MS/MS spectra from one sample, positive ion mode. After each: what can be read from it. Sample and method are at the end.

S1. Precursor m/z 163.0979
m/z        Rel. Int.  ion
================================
54.0346    740        C3H4N+ (loss of C5H7N3)
81.0453    648        C4H5N2+ (loss of C4H6N2)
82.0532    87
95.0610    103        C5H7N2+ (loss of C3H4N2)
121.0764   59         C7H9N2+ (loss of CH2N2)
122.0716   999        C6H8N3+ (loss of C2H3N)
123.0795   70
136.0871   416        C7H10N3+ (loss of HCN)
140.0819   76
163.0980   844        C8H11N4+ precursor
Result: The ion is C8H11N4+. Confidence 1.00. Retention 11.2 min.

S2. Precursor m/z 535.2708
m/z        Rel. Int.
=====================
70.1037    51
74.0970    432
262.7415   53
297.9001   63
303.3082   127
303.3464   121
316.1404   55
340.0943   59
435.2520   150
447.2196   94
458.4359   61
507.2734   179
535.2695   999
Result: No annotation. Retention 11.2 min.

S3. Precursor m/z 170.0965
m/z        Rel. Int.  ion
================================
57.0707    13
66.0975    11
92.0499    115        C6H6N+ (loss of C6H6)
93.0577    130        C6H7N+•
114.1281   52
124.0869   34
128.9489   13
165.0981   11
170.0965   999        C12H12N+ precursor
Result: The ion is C12H12N+. Class: Benzene and substituted derivatives. Confidence 1.00. Retention 11.2 min.

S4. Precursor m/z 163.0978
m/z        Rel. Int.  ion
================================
54.0345    695        C3H4N+ (loss of C5H7N3)
81.0452    692        C4H5N2+ (loss of C4H6N2)
82.0530    84
95.0610    134        C5H7N2+ (loss of C3H4N2)
122.0715   999        C6H8N3+ (loss of C2H3N)
123.0793   95
136.0870   395        C7H10N3+ (loss of HCN)
140.0818   73
163.0978   876        C8H11N4+ precursor
Result: The ion is C8H11N4+. Confidence 1.00. Retention 11.3 min.

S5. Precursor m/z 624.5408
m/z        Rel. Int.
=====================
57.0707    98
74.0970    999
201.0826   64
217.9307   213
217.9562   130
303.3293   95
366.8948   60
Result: Unknown. Retention 11.4 min.

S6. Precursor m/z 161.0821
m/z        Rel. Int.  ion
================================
53.0597    31
67.0298    31         C3H3N2+ (loss of C5H6N2)
68.0500    104        C4H6N+ (loss of C4H3N3)
79.0297    204        C4H3N2+ (loss of C4H6N2)
93.0453    221        C5H5N2+ (loss of C3H4N2)
95.0611    41         C5H7N2+ (loss of C3H2N2)
96.0450    37
107.0602   43         C6H7N2+ (loss of C2H2N2)
107.1290   31
120.0559   552        C6H6N3+ (loss of C2H3N)
121.0639   472        C6H7N3+•
134.0716   181        C7H8N3+ (loss of HCN)
138.0664   54
161.0823   999        C8H9N4+ precursor
Result: The ion is C8H9N4+. Confidence 1.00. Retention 11.4 min.

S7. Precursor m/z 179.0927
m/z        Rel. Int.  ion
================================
56.0137    214        C2H2NO+ (loss of C6H9N3)
68.0502    42         C4H6N+ (loss of C4H5N3O)
95.0608    261        C5H7N2+ (loss of C3H4N2O)
97.0402    153        C4H5N2O+ (loss of C4H6N2)
137.0822   999        C6H9N4+ (loss of C2H2O)
179.0927   207        C8H11N4O+ precursor
Result: Tentative composition C8H11N4O+. Confidence 0.80. Retention 11.5 min.

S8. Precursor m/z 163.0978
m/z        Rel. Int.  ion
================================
54.0345    548        C3H4N+ (loss of C5H7N3)
68.0502    39         C4H6N+ (loss of C4H5N3)
73.0289    76
74.0323    38
81.0452    595        C4H5N2+ (loss of C4H6N2)
82.0530    62
95.0610    122        C5H7N2+ (loss of C3H4N2)
122.0715   889        C6H8N3+ (loss of C2H3N)
123.0793   105        C6H9N3+•
136.0871   537        C7H10N3+ (loss of HCN)
140.0816   69
146.0714   36         C8H8N3+ (loss of NH3)
163.0979   999        C8H11N4+ precursor
Result: The ion is C8H11N4+. Confidence 1.00. Retention 11.5 min.

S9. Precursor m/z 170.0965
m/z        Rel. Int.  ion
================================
92.0499    137        C6H6N+ (loss of C6H6)
93.0578    137        C6H7N+•
114.1279   49
124.0873   31
153.0698   12         C12H9+ (loss of NH3)
170.0964   999        C12H12N+ precursor
Result: The ion is C12H12N+. Class: Benzene and substituted derivatives. Confidence 1.00. Retention 11.6 min.

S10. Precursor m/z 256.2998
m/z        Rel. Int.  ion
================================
57.0706    192        C4H9+ (loss of C13H29N)
71.0862    218        C5H11+ (loss of C12H27N)
111.9916   29
144.1748   161        C9H22N+ (loss of C8H16)
256.2996   999        C17H38N+ precursor
Result: The ion is C17H38N+. Class: Organonitrogen compounds. Confidence 1.00. Retention 11.6 min.

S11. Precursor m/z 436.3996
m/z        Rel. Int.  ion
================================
57.0705    101        C4H9+
67.0569    46
71.0682    43
74.0970    999        C4H12N+
77.8861    46
85.9757    45
108.1246   43
217.1955   305        C16H25+
303.3286   74
Result: The ion is C24H54NO5+. This ion alone may not settle the call. Confidence 0.92. Retention 11.6 min.

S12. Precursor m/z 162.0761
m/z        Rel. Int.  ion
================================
70.0658    115        C4H8N+ (loss of C2H4O4)
73.0290    999        C3H5O2+ (loss of C3H7NO2)
116.0709   305        C5H10NO2+ (loss of CH2O2)
162.0753   53         C6H12NO4+ precursor
Result: The ion is C6H12NO4+. Confidence 0.99. Retention 11.6 min.

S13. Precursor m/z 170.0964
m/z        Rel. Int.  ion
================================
92.0500    112        C6H6N+ (loss of C6H6)
93.0578    115        C6H7N+•
113.1078   12
114.1280   63
124.0866   21
170.0965   999        C12H12N+ precursor
Result: The ion is C12H12N+. Class: Benzene and substituted derivatives. Confidence 1.00. Retention 11.7 min.

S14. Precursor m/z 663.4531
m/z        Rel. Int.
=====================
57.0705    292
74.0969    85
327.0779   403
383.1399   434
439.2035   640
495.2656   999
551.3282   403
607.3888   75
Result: Not annotated. Retention 11.7 min.

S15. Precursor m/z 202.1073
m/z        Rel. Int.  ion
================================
73.0290    999        C3H5O2+ (loss of C6H11NO2)
130.0863   488        C6H12NO2+ (loss of C3H4O2)
161.0822   175        C7H13O4+ (loss of C2H3N)
202.1074   472        C9H16NO4+ precursor
Result: The ion is C9H16NO4+. Class: Carboxylic acids and derivatives. Confidence 0.99. Retention 11.7 min.

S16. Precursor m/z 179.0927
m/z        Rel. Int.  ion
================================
56.0138    189        C2H2NO+ (loss of C6H9N3)
68.0500    57         C4H6N+ (loss of C4H5N3O)
95.0608    240        C5H7N2+ (loss of C3H4N2O)
97.0400    161        C4H5N2O+ (loss of C4H6N2)
136.0878   41         C7H10N3+ (loss of HNCO)
137.0822   999        C6H9N4+ (loss of C2H2O)
179.0930   189        C8H11N4O+ precursor
Result: The ion is C8H11N4O+. Confidence 1.00. Retention 11.7 min.

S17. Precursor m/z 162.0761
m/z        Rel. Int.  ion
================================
70.0658    101        C4H8N+ (loss of C2H4O4)
73.0290    999        C3H5O2+ (loss of C3H7NO2)
116.0709   357        C5H10NO2+ (loss of CH2O2)
162.0757   48         C6H12NO4+ precursor
Result: The ion is C6H12NO4+. Confidence 0.99. Retention 11.7 min.

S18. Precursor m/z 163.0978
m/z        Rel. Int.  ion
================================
54.0346    649        C3H4N+ (loss of C5H7N3)
73.0290    287
74.0323    271
81.0453    654        C4H5N2+ (loss of C4H6N2)
82.0530    66
95.0611    126        C5H7N2+ (loss of C3H4N2)
97.0763    41         C5H9N2+ (loss of C3H2N2)
117.0748   112
122.0715   999        C6H8N3+ (loss of C2H3N)
123.0792   85
136.0870   504        C7H10N3+ (loss of HCN)
140.0821   78
163.0979   978        C8H11N4+ precursor
Result: The ion is C8H11N4+. Confidence 1.00. Retention 11.8 min.

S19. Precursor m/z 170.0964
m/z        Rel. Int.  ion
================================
92.0500    137        C6H6N+ (loss of C6H6)
93.0578    125        C6H7N+•
114.0550   16
114.1282   55
170.0965   999        C12H12N+ precursor
Result: The ion is C12H12N+. Confidence 1.00. Retention 11.8 min.

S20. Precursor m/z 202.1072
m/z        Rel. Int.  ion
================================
73.0290    999        C3H5O2+ (loss of C6H11NO2)
130.0864   479        C6H12NO2+ (loss of C3H4O2)
161.0821   97         C7H13O4+ (loss of C2H3N)
202.1075   491        C9H16NO4+ precursor
Result: The ion is C9H16NO4+. Class: Carboxylic acids and derivatives. Confidence 0.99. Retention 11.8 min.

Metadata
Source given for the study: environmental samples
Acquired on: Q Exactive HF
Preparation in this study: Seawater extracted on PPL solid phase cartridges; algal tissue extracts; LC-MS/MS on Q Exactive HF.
Sample: extract: PPL solid phase extraction; water position: Benthos; material: seawater dissolved organic matter; setting: kelp forest site 1
Project: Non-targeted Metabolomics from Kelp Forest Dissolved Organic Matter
